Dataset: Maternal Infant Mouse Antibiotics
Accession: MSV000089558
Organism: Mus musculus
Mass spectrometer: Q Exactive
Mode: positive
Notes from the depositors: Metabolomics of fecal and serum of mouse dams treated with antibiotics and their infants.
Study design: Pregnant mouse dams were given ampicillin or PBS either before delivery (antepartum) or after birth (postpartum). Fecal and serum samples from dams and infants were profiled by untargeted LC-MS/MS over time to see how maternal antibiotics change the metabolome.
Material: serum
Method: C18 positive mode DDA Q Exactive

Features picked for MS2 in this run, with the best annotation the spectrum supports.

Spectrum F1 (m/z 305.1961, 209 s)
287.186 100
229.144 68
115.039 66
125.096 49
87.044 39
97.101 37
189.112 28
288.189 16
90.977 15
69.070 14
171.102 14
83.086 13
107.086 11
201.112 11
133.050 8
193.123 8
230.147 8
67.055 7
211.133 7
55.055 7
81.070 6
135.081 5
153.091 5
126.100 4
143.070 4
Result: C15H29O6+; most likely C15H28O6 as [M+H]+. No structure assigned. Class: Fatty Acyls.
Possible structures for C15H28O6 [M+H]+ (probability): 16% bis(3-hydroxy-2,2-dimethylpropyl) pentanedioate, CC(C)(CO)COC(=O)CCCC(=O)OCC(C)(C)CO | 5% O=C(CCCC(=O)OCCCCCO)OCCCCCO (in silico) | 79% none of these
Peak formulas, by exact mass: 55.055 = C4H7+ | 67.055 = C5H7+ | 69.070 = C5H9+ | 81.070 = C6H9+ | 83.086 = C6H11+ | 87.044 = C4H7O2+ | 97.101 = C7H13+ | 107.086 = C8H11+ | 115.039 = C5H7O3+ | 125.096 = C8H13O+ | 133.050 = C5H9O4+ | 135.081 = C9H11O+ | 143.070 = C7H11O3+ | 153.091 = C9H13O2+ | 171.102 = C9H15O3+ | 189.112 = C9H17O4+ | 193.123 = C12H17O2+ | 201.112 = C10H17O4+ | 211.133 = C12H19O3+ loss of C3H10O3 | 229.144 = C12H21O4+ loss of C3H8O2 | 287.186 = C15H27O5+ loss of H2O

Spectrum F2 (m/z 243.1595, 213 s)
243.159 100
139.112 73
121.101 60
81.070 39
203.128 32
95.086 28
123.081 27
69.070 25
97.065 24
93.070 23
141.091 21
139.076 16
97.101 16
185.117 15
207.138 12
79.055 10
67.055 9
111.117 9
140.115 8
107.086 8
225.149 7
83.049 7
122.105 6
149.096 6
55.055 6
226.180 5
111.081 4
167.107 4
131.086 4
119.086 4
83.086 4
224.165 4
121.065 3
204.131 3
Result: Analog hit: 10-Methoxy-10-oxodecanoic acid | COC(=O)CCCCCCCCC(=O)O | [M+H]+ | delta +26.0157 | +C2H2. So [M+H]+ of C13H22O4. Suggests C2H2 more (two carbons and a double bond). The scaffold is a hypothesis.
Peak formulas, by exact mass: 55.055 = C4H7+ | 67.055 = C5H7+ | 69.070 = C5H9+ | 79.055 = C6H7+ | 81.070 = C6H9+ | 83.049 = C5H7O+ | 83.086 = C6H11+ | 93.070 = C7H9+ | 95.086 = C7H11+ | 97.065 = C6H9O+ | 97.101 = C7H13+ | 107.086 = C8H11+ | 111.117 = C8H15+ | 119.086 = C9H11+ | 121.101 = C9H13+ | 123.081 = C8H11O+ | 131.086 = C10H11+ | 139.112 = C9H15O+ | 141.091 = C8H13O2+ | 149.096 = C10H13O+ loss of C3H10O3 | 167.107 = C10H15O2+ loss of C3H8O2 | 185.117 = C10H17O3+ loss of C3H6O | 203.128 = C10H19O4+ loss of C3H4 | 243.159 = C13H23O4+ precursor

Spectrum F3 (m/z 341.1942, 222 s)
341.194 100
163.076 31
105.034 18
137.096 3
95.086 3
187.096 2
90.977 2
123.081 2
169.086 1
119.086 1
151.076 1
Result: C16H30NaO6+; most likely C16H30O6 as [M+Na]+. No structure assigned. Class: Fatty Acyls. This ion alone may not settle the call.
Peak formulas, by exact mass: 95.086 = C7H11+ | 105.034 = C7H5O+ | 119.086 = C9H11+ | 123.081 = C8H11O+ | 137.096 = C9H13O+ | 151.076 = C9H11O2+ | 163.076 = C10H11O2+ | 169.086 = C9H13O3+ | 187.096 = C9H15O4+ | 341.194 = C16H30NaO6+ precursor
